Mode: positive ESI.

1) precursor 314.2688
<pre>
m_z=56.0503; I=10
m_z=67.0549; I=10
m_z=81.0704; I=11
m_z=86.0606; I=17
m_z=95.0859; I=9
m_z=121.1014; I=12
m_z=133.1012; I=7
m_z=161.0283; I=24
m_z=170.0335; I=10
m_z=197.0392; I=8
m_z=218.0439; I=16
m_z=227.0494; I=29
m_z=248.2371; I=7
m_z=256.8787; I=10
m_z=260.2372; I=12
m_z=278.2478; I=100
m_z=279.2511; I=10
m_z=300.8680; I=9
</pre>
Ion C18H36NO3+, likely [M+H]+ of C18H35NO3; structure open. Observed at 2.5 min.
Fragment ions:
m/z 56.0503 C3H6N+
m/z 67.0549 C5H7+
m/z 81.0704 C6H9+
m/z 86.0606 C4H8NO+
m/z 95.0859 C7H11+
m/z 121.1014 C9H13+ (C9H23NO3 lost)
m/z 133.1012 C10H13+ (C8H23NO3 lost)
m/z 248.2371 C17H30N+ (CH6O3 lost)
m/z 260.2372 C18H30N+ (3 H2O lost)
m/z 278.2478 C18H32NO+ (2 H2O lost)

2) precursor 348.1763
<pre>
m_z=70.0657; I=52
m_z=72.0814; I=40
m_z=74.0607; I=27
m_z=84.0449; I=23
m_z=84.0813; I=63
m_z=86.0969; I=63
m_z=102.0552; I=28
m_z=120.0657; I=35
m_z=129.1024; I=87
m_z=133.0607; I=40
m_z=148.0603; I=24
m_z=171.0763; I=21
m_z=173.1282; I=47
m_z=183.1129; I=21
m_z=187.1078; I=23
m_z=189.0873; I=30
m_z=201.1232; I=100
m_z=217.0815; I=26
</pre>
Ion C14H26N3O7+, likely [M+H]+ of C14H25N3O7; structure open. Class: Polypeptides. Observed at 1.3 min.
Fragment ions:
m/z 70.0657 C4H8N+
m/z 72.0814 C4H10N+
m/z 74.0607 C3H8NO+
m/z 84.0449 C4H6NO+
m/z 84.0813 C5H10N+
m/z 86.0969 C5H12N+
m/z 102.0552 C4H8NO2+
m/z 120.0657 C4H10NO3+
m/z 129.1024 C6H13N2O+
m/z 133.0607 C4H9N2O3+
m/z 148.0603 C5H10NO4+
m/z 171.0763 C7H11N2O3+ (C7H15NO4 lost)
m/z 173.1282 C8H17N2O2+ (C6H9NO5 lost)
m/z 183.1129 C9H15N2O2+ (C5H11NO5 lost)
m/z 187.1078 C8H15N2O3+ (C6H11NO4 lost)
m/z 189.0873 C7H13N2O4+ (C7H13NO3 lost)
m/z 201.1232 C9H17N2O3+ (C5H9NO4 lost)
m/z 217.0815 C8H13N2O5+ (C6H13NO2 lost)

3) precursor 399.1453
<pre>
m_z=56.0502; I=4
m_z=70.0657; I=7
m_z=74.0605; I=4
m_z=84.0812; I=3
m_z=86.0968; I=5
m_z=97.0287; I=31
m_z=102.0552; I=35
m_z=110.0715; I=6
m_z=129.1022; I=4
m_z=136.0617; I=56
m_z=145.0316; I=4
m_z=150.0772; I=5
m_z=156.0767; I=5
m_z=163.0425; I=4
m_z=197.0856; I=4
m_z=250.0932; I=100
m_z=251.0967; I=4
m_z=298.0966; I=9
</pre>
Putatively S-adenosyl-L-methionine (C15H22N6O5S, [M+H]+): C[S+](CCC(N)C(=O)[O-])CC1OC(n2cnc3c(N)ncnc32)C(O)C1O. (Nucleosides, nucleotides, and analogues > 5-deoxyribonucleosides). Observed at 0.9 min.
Fragment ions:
m/z 56.0502 C3H6N+
m/z 74.0605 C3H8NO+
m/z 97.0287 C5H5O2+
m/z 102.0552 C4H8NO2+
m/z 145.0316 C6H9O2S+
m/z 163.0425 C6H11O3S+
m/z 250.0932 C10H12N5O3+ from *CC1OC(n2cnc3c(N)ncnc32)C(O)C1O
m/z 298.0966 C11H16N5O3S+ (C4H7NO2 lost)

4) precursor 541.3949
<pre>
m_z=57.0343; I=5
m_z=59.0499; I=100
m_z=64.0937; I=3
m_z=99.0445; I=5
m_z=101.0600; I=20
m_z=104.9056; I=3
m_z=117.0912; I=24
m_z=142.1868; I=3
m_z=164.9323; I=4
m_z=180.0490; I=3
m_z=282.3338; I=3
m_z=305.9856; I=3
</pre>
[M+H]+ of C27H56O10: PPG (9), CC(O)COC(C)COC(C)COC(C)COC(C)COC(C)COC(C)COC(C)COC(C)CO, or an isomer much like it. Class: Organooxygen compounds. Observed at 0.0 min.
Fragment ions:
m/z 57.0343 C3H5O+
m/z 59.0499 C3H7O+
m/z 99.0445 C5H7O2+
m/z 101.0600 C5H9O2+
m/z 117.0912 C6H13O2+
Possible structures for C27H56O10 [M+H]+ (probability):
PPG (9), CC(O)COC(C)COC(C)COC(C)COC(C)COC(C)COC(C)COC(C)COC(C)CO, p=46%
not listed, p=54%

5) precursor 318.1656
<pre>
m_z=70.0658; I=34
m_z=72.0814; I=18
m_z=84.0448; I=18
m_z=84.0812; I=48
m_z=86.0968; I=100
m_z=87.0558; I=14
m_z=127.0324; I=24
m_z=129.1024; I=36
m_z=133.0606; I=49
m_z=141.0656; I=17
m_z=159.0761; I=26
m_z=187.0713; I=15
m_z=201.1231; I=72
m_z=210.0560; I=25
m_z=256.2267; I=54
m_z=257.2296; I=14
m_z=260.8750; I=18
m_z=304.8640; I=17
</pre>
Ion C13H24N3O6+, likely [M+H]+ of C13H23N3O6; structure open. Observed at 1.8 min.
Fragment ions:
m/z 70.0658 C4H8N+
m/z 72.0814 C4H10N+
m/z 84.0448 C4H6NO+
m/z 84.0812 C5H10N+
m/z 86.0968 C5H12N+
m/z 87.0558 C3H7N2O+
m/z 129.1024 C6H13N2O+ (C7H11NO5 lost)
m/z 133.0606 C4H9N2O3+ (C9H15NO3 lost)
m/z 141.0656 C6H9N2O2+ (C7H15NO4 lost)
m/z 159.0761 C6H11N2O3+ (C7H13NO3 lost)
m/z 187.0713 C7H11N2O4+ (C6H13NO2 lost)
m/z 201.1231 C9H17N2O3+ (C4H7NO3 lost)

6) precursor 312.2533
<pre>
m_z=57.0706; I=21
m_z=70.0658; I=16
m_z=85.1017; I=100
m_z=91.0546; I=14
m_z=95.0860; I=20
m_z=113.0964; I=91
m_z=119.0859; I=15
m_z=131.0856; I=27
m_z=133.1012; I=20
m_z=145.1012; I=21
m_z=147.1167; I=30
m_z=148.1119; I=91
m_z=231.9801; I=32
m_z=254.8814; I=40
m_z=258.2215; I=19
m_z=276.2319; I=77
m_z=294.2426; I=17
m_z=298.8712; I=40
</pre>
Ion C18H34NO3+, likely [M+H]+ of C18H33NO3; structure open. Observed at 2.5 min.
Fragment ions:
m/z 57.0706 C4H9+
m/z 70.0658 C4H8N+
m/z 85.1017 C6H13+
m/z 91.0546 C7H7+
m/z 95.0860 C7H11+
m/z 113.0964 C7H13O+ (C11H21NO2 lost)
m/z 119.0859 C9H11+ (C9H23NO3 lost)
m/z 131.0856 C10H11+ (C8H23NO3 lost)
m/z 133.1012 C10H13+ (C8H21NO3 lost)
m/z 145.1012 C11H13+ (C7H21NO3 lost)
m/z 147.1167 C11H15+ (C7H19NO3 lost)
m/z 148.1119 C10H14N+ (C8H20O3 lost)
m/z 258.2215 C18H28N+ (3 H2O lost)
m/z 276.2319 C18H30NO+ (2 H2O lost)
m/z 294.2426 C18H32NO2+ (H2O lost)

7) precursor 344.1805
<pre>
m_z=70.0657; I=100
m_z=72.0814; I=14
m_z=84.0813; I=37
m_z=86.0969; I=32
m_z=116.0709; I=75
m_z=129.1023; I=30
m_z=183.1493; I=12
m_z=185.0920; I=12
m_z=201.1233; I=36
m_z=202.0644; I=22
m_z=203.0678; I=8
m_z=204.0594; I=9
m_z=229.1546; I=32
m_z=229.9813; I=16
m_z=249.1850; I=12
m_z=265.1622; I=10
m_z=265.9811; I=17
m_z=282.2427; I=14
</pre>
Ion C15H26N3O6+, likely [M+H]+ of C15H25N3O6; structure open. Observed at 1.0 min.
Fragment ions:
m/z 70.0657 C4H8N+
m/z 72.0814 C4H10N+
m/z 84.0813 C5H10N+
m/z 86.0969 C5H12N+
m/z 116.0709 C5H10NO2+
m/z 129.1023 C6H13N2O+
m/z 183.1493 C10H19N2O+ (C5H7NO5 lost)
m/z 185.0920 C8H13N2O3+ (C7H13NO3 lost)
m/z 201.1233 C9H17N2O3+ (C6H9NO3 lost)
m/z 229.1546 C11H21N2O3+ (C4H5NO3 lost)
m/z 249.1850 C14H23N3O+•

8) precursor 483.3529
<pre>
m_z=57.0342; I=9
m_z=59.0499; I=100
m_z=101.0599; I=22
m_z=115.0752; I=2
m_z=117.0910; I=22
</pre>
Neutral formula C24H50O9 ([M+H]+); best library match PPG (8), SMILES CC(O)COC(C)COC(C)COC(C)COC(C)COC(C)COC(C)COC(C)CO. (Organooxygen compounds). Observed at 0.2 min.
Fragment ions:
m/z 57.0342 C3H5O+
m/z 59.0499 C3H7O+
m/z 115.0752 C6H11O2+
m/z 117.0910 C6H13O2+

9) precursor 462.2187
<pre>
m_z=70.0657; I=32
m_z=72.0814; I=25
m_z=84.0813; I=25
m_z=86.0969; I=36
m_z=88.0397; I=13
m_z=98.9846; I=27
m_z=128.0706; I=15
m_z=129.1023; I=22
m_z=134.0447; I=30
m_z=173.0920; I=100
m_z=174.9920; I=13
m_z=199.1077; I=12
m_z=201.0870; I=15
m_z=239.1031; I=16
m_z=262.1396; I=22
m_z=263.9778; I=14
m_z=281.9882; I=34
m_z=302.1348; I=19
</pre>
Ion C18H32N5O9+, likely [M+H]+ of C18H31N5O9; structure open. Class: Carboxylic acids and derivatives. Observed at 1.8 min.
Fragment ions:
m/z 70.0657 C4H8N+
m/z 72.0814 C4H10N+
m/z 84.0813 C5H10N+
m/z 86.0969 C5H12N+
m/z 88.0397 C3H6NO2+
m/z 128.0706 C6H10NO2+
m/z 129.1023 C6H13N2O+
m/z 134.0447 C4H8NO4+
m/z 173.0920 C7H13N2O3+
m/z 199.1077 C9H15N2O3+
m/z 201.0870 C8H13N2O4+
m/z 239.1031 C11H15N2O4+
m/z 262.1396 C10H20N3O5+
m/z 302.1348 C12H20N3O6+ (C6H12N2O3 lost)
Possible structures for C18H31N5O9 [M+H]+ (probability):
Ala-gamma-Glu-meso-Dap-Ala, CC(N)C(=O)NC(CCC(=O)NC(CCCC(N)C(=O)O)C(=O)NC(C)C(=O)O)C(=O)O, p=49%
not listed, p=51%

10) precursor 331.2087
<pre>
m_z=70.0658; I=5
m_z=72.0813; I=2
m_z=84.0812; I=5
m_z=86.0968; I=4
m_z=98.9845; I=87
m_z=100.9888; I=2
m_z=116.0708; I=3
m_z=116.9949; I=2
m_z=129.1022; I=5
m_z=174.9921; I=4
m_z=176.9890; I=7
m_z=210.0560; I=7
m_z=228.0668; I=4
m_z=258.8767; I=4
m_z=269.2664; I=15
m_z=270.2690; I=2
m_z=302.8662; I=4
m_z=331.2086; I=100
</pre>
Ion C15H32NaO6+, likely [M+Na]+ of C15H32O6; structure open. Class: Organooxygen compounds. This ion alone may not settle the call. Observed at 1.8 min.

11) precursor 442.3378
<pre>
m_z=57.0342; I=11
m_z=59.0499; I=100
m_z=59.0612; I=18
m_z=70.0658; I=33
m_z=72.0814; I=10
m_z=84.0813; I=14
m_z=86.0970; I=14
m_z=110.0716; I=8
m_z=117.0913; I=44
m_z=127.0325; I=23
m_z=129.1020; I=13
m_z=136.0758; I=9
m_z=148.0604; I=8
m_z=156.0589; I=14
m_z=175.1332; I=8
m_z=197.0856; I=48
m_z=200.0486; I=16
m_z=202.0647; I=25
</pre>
Ion formula C21H48NO8+; adduct and structure open. Class: Organooxygen compounds. Observed at 2.3 min.
Fragment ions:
m/z 57.0342 C3H5O+
m/z 59.0499 C3H7O+
m/z 117.0913 C6H13O2+
m/z 175.1332 C9H19O3+

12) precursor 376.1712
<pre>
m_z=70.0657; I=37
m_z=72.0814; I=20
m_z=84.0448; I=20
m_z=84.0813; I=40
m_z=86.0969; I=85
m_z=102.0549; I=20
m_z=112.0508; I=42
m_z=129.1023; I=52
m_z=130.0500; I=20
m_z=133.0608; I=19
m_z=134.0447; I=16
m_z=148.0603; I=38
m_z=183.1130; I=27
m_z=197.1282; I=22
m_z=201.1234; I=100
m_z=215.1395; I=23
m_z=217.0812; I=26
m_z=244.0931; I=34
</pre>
Ion C15H26N3O8+, likely [M+H]+ of C15H25N3O8; structure open. Observed at 2.3 min.
Fragment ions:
m/z 70.0657 C4H8N+
m/z 72.0814 C4H10N+
m/z 84.0448 C4H6NO+
m/z 84.0813 C5H10N+
m/z 86.0969 C5H12N+
m/z 102.0549 C4H8NO2+
m/z 112.0508 C4H6N3O+
m/z 129.1023 C6H13N2O+
m/z 130.0500 C5H8NO3+
m/z 133.0608 C4H9N2O3+
m/z 134.0447 C4H8NO4+
m/z 148.0603 C5H10NO4+
m/z 183.1130 C9H15N2O2+ (C6H11NO6 lost)
m/z 197.1282 C10H17N2O2+ (C5H9NO6 lost)
m/z 201.1234 C9H17N2O3+ (C6H9NO5 lost)
m/z 215.1395 C10H19N2O3+ (C5H7NO5 lost)
m/z 244.0931 C9H14N3O5+ (C6H12O3 lost)

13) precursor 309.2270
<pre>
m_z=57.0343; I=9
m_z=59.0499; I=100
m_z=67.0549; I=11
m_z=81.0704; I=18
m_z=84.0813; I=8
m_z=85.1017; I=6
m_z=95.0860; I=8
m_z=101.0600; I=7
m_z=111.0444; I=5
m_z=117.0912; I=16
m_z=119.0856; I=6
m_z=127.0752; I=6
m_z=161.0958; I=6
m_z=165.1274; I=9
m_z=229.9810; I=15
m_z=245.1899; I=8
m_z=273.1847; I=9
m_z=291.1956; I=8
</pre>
Ion C15H33O6+, likely [M+H]+ of C15H32O6; structure open. Observed at 2.4 min.
Fragment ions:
m/z 57.0343 C3H5O+
m/z 59.0499 C3H7O+
m/z 67.0549 C5H7+
m/z 81.0704 C6H9+
m/z 85.1017 C6H13+
m/z 95.0860 C7H11+
m/z 101.0600 C5H9O2+
m/z 111.0444 C6H7O2+ (C9H26O4 lost)
m/z 117.0912 C6H13O2+ (C9H20O4 lost)
m/z 119.0856 C9H11+ (C6H22O6 lost)
m/z 127.0752 C7H11O2+ (C8H22O4 lost)
m/z 161.0958 C11H13O+ (C4H20O5 lost)
m/z 165.1274 C11H17O+ (C4H16O5 lost)
Possible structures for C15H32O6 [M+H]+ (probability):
PPG (5), CC(O)COC(C)COC(C)COC(C)COC(C)CO, p=15%
not listed, p=85%

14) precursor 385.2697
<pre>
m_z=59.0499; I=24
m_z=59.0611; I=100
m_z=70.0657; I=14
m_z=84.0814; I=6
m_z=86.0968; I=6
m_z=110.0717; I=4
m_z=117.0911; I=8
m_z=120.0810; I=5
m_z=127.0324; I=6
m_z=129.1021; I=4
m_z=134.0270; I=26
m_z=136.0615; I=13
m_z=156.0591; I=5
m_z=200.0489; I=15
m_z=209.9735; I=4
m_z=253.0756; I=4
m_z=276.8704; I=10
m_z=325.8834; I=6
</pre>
Ion formula C20H37N2O5+; adduct and structure open. This ion alone may not settle the call. Observed at 2.3 min.
Fragment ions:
m/z 59.0499 C3H7O+
m/z 59.0611 C2H7N2+
m/z 70.0657 C4H8N+
m/z 84.0814 C5H10N+
m/z 86.0968 C5H12N+
m/z 117.0911 C6H13O2+
m/z 120.0810 C8H10N+
m/z 129.1021 C6H13N2O+
m/z 136.0615 C4H10NO4+

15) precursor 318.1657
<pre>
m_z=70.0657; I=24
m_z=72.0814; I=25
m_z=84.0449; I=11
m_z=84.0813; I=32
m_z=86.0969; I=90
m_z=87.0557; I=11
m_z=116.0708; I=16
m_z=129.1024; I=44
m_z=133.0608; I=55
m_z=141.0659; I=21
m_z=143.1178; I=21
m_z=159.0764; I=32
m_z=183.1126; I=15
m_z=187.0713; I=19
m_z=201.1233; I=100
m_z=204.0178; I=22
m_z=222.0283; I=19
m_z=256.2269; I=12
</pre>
Ion C13H24N3O6+, likely [M+H]+ of C13H23N3O6; structure open. Observed at 1.1 min.
Fragment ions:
m/z 70.0657 C4H8N+
m/z 72.0814 C4H10N+
m/z 84.0449 C4H6NO+
m/z 84.0813 C5H10N+
m/z 86.0969 C5H12N+
m/z 87.0557 C3H7N2O+
m/z 116.0708 C5H10NO2+
m/z 129.1024 C6H13N2O+ (C7H11NO5 lost)
m/z 133.0608 C4H9N2O3+ (C9H15NO3 lost)
m/z 141.0659 C6H9N2O2+ (C7H15NO4 lost)
m/z 143.1178 C7H15N2O+ (C6H9NO5 lost)
m/z 159.0764 C6H11N2O3+ (C7H13NO3 lost)
m/z 183.1126 C9H15N2O2+ (C4H9NO4 lost)
m/z 187.0713 C7H11N2O4+ (C6H13NO2 lost)
m/z 201.1233 C9H17N2O3+ (C4H7NO3 lost)

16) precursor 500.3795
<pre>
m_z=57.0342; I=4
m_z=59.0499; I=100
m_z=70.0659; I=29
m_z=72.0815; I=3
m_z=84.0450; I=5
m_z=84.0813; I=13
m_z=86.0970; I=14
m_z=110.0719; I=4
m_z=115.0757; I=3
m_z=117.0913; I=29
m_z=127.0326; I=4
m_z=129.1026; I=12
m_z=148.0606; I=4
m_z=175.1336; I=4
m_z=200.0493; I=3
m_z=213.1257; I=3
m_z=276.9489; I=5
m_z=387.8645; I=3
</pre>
Ion formula C24H54NO9+; adduct and structure open. Observed at 2.1 min.
Fragment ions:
m/z 59.0499 C3H7O+
m/z 117.0913 C6H13O2+
m/z 175.1336 C9H19O3+

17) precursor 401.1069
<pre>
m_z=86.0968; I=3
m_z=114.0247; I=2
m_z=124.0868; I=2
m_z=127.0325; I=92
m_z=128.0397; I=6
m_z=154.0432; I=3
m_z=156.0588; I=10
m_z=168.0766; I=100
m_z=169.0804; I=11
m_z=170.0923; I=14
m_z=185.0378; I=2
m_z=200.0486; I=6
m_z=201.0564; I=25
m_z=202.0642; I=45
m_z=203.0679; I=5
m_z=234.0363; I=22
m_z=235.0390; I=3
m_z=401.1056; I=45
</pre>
Ion C14H21N6O4S2+, likely [M+H]+ of C14H20N6O4S2; structure open. Class: Carboxylic acids and derivatives. Observed at 0.9 min.
Fragment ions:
m/z 127.0325 C5H7N2S+
m/z 156.0588 C6H10N3S+
m/z 168.0766 C7H10N3O2+
m/z 170.0923 C7H12N3O2+
m/z 200.0486 C7H10N3O2S+
m/z 202.0642 C7H12N3O2S+ (C7H9N3O2S lost)
m/z 234.0363 C7H12N3O2S2+ (C7H9N3O2 lost)
m/z 401.1056 C14H21N6O4S2+ precursor
Possible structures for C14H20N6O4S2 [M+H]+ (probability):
ovothiol A disulfide, Cn1cnc(SSc2ncn(C)c2CC(N)C(=O)O)c1CC(N)C(=O)O, p=44%
Cn1cnc(CC(N)C(=O)O)c1SSc1c(CC(N)C(=O)O)ncn1C, p=14%
not listed, p=42%

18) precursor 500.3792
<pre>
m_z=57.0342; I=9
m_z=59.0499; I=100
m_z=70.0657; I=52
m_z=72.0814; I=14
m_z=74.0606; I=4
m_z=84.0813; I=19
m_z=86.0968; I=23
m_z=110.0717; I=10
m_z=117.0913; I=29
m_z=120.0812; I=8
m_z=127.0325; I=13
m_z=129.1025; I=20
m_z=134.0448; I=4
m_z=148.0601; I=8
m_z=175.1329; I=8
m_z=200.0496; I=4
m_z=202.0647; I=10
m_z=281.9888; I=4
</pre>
Ion formula C24H54NO9+; adduct and structure open. Observed at 1.6 min.
Fragment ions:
m/z 57.0342 C3H5O+
m/z 59.0499 C3H7O+
m/z 117.0913 C6H13O2+
m/z 175.1329 C9H19O3+

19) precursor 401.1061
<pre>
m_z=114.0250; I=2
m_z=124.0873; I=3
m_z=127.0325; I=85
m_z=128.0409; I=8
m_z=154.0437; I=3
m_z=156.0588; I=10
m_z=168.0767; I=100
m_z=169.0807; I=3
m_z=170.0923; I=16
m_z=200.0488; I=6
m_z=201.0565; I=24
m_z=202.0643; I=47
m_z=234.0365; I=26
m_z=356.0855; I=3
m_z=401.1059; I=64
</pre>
Ion C14H21N6O4S2+, likely [M+H]+ of C14H20N6O4S2; structure open. Class: Carboxylic acids and derivatives. Observed at 2.0 min.
Fragment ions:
m/z 127.0325 C5H7N2S+
m/z 156.0588 C6H10N3S+
m/z 168.0767 C7H10N3O2+
m/z 170.0923 C7H12N3O2+
m/z 200.0488 C7H10N3O2S+
m/z 202.0643 C7H12N3O2S+ (C7H9N3O2S lost)
m/z 234.0365 C7H12N3O2S2+ (C7H9N3O2 lost)
m/z 401.1059 C14H21N6O4S2+ precursor
Possible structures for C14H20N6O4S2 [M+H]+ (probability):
ovothiol A disulfide, Cn1cnc(SSc2ncn(C)c2CC(N)C(=O)O)c1CC(N)C(=O)O, p=44%
Cn1cnc(CC(N)C(=O)O)c1SSc1c(CC(N)C(=O)O)ncn1C, p=14%
not listed, p=42%

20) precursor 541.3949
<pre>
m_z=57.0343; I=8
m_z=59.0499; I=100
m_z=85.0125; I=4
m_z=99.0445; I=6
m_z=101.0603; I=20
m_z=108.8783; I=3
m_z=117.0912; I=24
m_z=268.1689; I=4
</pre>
[M+H]+ of C27H56O10: PPG (9), CC(O)COC(C)COC(C)COC(C)COC(C)COC(C)COC(C)COC(C)COC(C)CO, or an isomer much like it. Class: Organooxygen compounds. Observed at 0.4 min.
Fragment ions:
m/z 57.0343 C3H5O+
m/z 59.0499 C3H7O+
m/z 99.0445 C5H7O2+
m/z 101.0603 C5H9O2+
m/z 117.0912 C6H13O2+
Possible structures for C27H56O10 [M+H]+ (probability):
PPG (9), CC(O)COC(C)COC(C)COC(C)COC(C)COC(C)COC(C)COC(C)COC(C)CO, p=47%
not listed, p=53%

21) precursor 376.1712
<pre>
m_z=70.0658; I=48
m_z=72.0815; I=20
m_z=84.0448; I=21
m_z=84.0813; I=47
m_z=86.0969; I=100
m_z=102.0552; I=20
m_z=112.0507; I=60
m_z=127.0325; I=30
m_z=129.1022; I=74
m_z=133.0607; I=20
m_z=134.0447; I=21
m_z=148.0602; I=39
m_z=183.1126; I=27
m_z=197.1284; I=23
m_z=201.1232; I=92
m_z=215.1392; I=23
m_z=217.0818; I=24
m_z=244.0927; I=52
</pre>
Ion C15H26N3O8+, likely [M+H]+ of C15H25N3O8; structure open. Observed at 1.6 min.
Fragment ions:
m/z 70.0658 C4H8N+
m/z 72.0815 C4H10N+
m/z 84.0448 C4H6NO+
m/z 84.0813 C5H10N+
m/z 86.0969 C5H12N+
m/z 102.0552 C4H8NO2+
m/z 112.0507 C4H6N3O+
m/z 129.1022 C6H13N2O+
m/z 133.0607 C4H9N2O3+
m/z 134.0447 C4H8NO4+
m/z 148.0602 C5H10NO4+
m/z 183.1126 C9H15N2O2+ (C6H11NO6 lost)
m/z 197.1284 C10H17N2O2+ (C5H9NO6 lost)
m/z 201.1232 C9H17N2O3+ (C6H9NO5 lost)
m/z 215.1392 C10H19N2O3+ (C5H7NO5 lost)
m/z 217.0818 C8H13N2O5+ (C7H13NO3 lost)
m/z 244.0927 C9H14N3O5+ (C6H12O3 lost)

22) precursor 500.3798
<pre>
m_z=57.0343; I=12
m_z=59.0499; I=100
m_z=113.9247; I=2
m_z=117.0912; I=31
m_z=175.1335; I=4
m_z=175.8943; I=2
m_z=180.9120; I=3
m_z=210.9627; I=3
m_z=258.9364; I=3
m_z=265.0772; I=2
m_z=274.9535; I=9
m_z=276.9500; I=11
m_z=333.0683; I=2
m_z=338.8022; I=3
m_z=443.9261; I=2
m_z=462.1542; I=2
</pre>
[M+NH4]+ of C24H50O9: PPG (8), CC(O)COC(C)COC(C)COC(C)COC(C)COC(C)COC(C)COC(C)CO, or an isomer much like it. Class: Organooxygen compounds. Observed at 0.0 min.
Fragment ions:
m/z 57.0343 C3H5O+
m/z 59.0499 C3H7O+
m/z 117.0912 C6H13O2+
Possible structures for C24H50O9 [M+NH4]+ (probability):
PPG (8), CC(O)COC(C)COC(C)COC(C)COC(C)COC(C)COC(C)COC(C)CO, p=36%
CC(O)COC(C)COC(C)COC(C)COCC(C)OCC(C)OCC(C)OCC(C)O, p=10%
not listed, p=54%

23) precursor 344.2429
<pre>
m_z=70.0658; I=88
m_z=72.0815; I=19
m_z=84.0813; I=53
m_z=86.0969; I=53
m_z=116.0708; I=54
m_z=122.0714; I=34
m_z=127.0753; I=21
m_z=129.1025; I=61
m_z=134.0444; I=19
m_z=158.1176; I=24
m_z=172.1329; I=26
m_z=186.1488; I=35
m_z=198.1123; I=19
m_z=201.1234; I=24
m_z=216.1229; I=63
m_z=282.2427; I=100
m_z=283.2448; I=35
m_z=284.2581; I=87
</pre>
Ion C18H34NO5+, likely [M+H]+ of C18H33NO5; structure open. Observed at 2.3 min.
Fragment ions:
m/z 70.0658 C4H8N+
m/z 72.0815 C4H10N+
m/z 84.0813 C5H10N+
m/z 86.0969 C5H12N+
m/z 116.0708 C5H10NO2+
m/z 127.0753 C7H11O2+
m/z 134.0444 C4H8NO4+
m/z 158.1176 C8H16NO2+ (C10H18O3 lost)
m/z 172.1329 C9H18NO2+ (C9H16O3 lost)
m/z 186.1488 C10H20NO2+ (C8H14O3 lost)
m/z 198.1123 C10H16NO3+ (C8H18O2 lost)
m/z 216.1229 C10H18NO4+ (C8H16O lost)
m/z 282.2427 C17H32NO2+ (CH2O3 lost)
Possible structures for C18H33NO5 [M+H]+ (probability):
N-Myristoyl Aspartic acid, CCCCCCCCCCCCCC(=O)NC(CC(=O)O)C(=O)O, p=22%
2-[carboxymethyl(tetradecanoyl)amino]acetic acid, CCCCCCCCCCCCCC(=O)N(CC(=O)O)CC(=O)O, p=6%
not listed, p=72%

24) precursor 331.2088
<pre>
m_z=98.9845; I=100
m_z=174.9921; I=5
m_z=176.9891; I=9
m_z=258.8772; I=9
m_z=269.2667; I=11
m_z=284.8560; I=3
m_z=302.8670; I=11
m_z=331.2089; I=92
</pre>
Ion C15H32NaO6+, likely [M+Na]+ of C15H32O6; structure open. Class: Organooxygen compounds. This ion alone may not settle the call. Observed at 0.0 min.

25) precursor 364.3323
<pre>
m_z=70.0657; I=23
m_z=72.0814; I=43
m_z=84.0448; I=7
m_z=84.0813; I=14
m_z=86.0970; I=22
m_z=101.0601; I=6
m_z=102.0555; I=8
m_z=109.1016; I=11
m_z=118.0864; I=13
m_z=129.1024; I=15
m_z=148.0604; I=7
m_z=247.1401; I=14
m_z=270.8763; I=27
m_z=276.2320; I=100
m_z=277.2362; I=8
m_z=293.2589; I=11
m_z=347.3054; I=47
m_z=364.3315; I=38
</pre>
Ion C22H42N3O+, likely [M+H]+ of C22H41N3O; structure open. Observed at 2.1 min.
Fragment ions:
m/z 70.0657 C4H8N+
m/z 72.0814 C4H10N+
m/z 84.0448 C4H6NO+
m/z 84.0813 C5H10N+
m/z 86.0970 C5H12N+
m/z 109.1016 C8H13+
m/z 129.1024 C6H13N2O+
m/z 276.2320 C18H30NO+ (C4H12N2 lost)
m/z 293.2589 C18H33N2O+ (C4H9N lost)
m/z 347.3054 C22H39N2O+ (NH3 lost)
m/z 364.3315 C22H42N3O+ precursor
Possible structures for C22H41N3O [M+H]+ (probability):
CC(C)=CCCC(C)=CCCC(C)=CC(=O)NCCCNCCCCN (in silico), p=10%
CC(C)=CCCC(C)=CCCC(C)=CC(=O)NCCCCNCCCN (in silico), p=4%
not listed, p=86%

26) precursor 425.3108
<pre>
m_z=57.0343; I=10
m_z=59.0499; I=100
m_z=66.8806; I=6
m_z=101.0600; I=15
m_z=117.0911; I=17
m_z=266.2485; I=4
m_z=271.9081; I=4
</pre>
Neutral formula C21H44O8 ([M+H]+); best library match PPG (7), SMILES CC(O)COC(C)COC(C)COC(C)COC(C)COC(C)COC(C)CO. (Organic oxygen compounds / Organooxygen compounds). Observed at 0.3 min.
Fragment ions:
m/z 57.0343 C3H5O+
m/z 59.0499 C3H7O+
m/z 117.0911 C6H13O2+

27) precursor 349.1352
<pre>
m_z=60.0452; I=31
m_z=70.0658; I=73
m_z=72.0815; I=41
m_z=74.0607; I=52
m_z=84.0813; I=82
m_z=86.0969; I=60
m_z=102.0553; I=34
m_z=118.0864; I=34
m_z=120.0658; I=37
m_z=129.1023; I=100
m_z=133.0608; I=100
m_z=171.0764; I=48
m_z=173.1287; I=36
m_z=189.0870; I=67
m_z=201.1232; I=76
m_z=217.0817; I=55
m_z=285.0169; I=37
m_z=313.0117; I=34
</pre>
Ion C12H21N4O8+, likely [M+H]+ of C12H20N4O8; structure open. Class: Polypeptides. Observed at 1.2 min.
Fragment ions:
m/z 60.0452 C2H6NO+
m/z 70.0658 C4H8N+
m/z 72.0815 C4H10N+
m/z 74.0607 C3H8NO+
m/z 84.0813 C5H10N+
m/z 86.0969 C5H12N+
m/z 102.0553 C4H8NO2+
m/z 118.0864 C5H12NO2+
m/z 120.0658 C4H10NO3+
m/z 129.1023 C6H13N2O+
m/z 133.0608 C4H9N2O3+
m/z 171.0764 C7H11N2O3+ (C5H10N2O5 lost)
m/z 173.1287 C8H17N2O2+ (C4H4N2O6 lost)
m/z 189.0870 C7H13N2O4+ (C5H8N2O4 lost)
m/z 201.1232 C9H17N2O3+ (C3H4N2O5 lost)
m/z 217.0817 C8H13N2O5+ (C4H8N2O3 lost)

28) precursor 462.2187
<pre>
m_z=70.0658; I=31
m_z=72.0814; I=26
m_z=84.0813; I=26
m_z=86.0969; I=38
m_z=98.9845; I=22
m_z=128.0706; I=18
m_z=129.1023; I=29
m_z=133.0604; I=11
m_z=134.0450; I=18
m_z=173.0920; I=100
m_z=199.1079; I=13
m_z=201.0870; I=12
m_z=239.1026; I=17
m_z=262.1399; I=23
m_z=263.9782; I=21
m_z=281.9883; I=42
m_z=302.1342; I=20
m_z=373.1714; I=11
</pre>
Ion C18H32N5O9+, likely [M+H]+ of C18H31N5O9; structure open. Observed at 1.4 min.
Fragment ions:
m/z 70.0658 C4H8N+
m/z 72.0814 C4H10N+
m/z 84.0813 C5H10N+
m/z 86.0969 C5H12N+
m/z 128.0706 C6H10NO2+
m/z 129.1023 C6H13N2O+
m/z 133.0604 C4H9N2O3+
m/z 134.0450 C4H8NO4+
m/z 173.0920 C7H13N2O3+
m/z 199.1079 C9H15N2O3+
m/z 201.0870 C8H13N2O4+
m/z 239.1026 C11H15N2O4+
m/z 262.1399 C10H20N3O5+
m/z 302.1342 C12H20N3O6+ (C6H12N2O3 lost)
m/z 373.1714 C15H25N4O7+ (C3H7NO2 lost)
Possible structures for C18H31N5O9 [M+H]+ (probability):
Ala-gamma-Glu-meso-Dap-Ala, CC(N)C(=O)NC(CCC(=O)NC(CCCC(N)C(=O)O)C(=O)NC(C)C(=O)O)C(=O)O, p=30%
not listed, p=70%

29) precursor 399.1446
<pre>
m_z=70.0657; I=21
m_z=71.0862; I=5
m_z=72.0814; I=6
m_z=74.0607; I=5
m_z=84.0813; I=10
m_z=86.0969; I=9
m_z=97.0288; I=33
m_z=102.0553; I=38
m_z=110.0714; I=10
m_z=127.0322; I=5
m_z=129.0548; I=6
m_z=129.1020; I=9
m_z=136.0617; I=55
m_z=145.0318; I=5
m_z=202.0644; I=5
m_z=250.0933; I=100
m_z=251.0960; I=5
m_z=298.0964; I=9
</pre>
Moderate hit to S-adenosyl-L-methionine, C[S+](CCC(N)C(=O)[O-])CC1OC(n2cnc3c(N)ncnc32)C(O)C1O; C15H22N6O5S as [M+H]+. The formula is firmer than the structure. (Nucleosides, nucleotides, and analogues > 5-deoxyribonucleosides). Observed at 1.5 min.
Fragment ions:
m/z 74.0607 C3H8NO+
m/z 97.0288 C5H5O2+
m/z 102.0553 C4H8NO2+
m/z 145.0318 C6H9O2S+
m/z 250.0933 C10H12N5O3+ (C5H11NO2S lost)
m/z 298.0964 C11H16N5O3S+ (C4H7NO2 lost)

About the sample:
Organism or sample type: Bathymodiolus azoricus
Mass spectrometer: Q Exactive
Preparation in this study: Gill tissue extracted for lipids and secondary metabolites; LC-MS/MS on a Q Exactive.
Material: gill tissue
Title: Bathymodiolus comp
Accession: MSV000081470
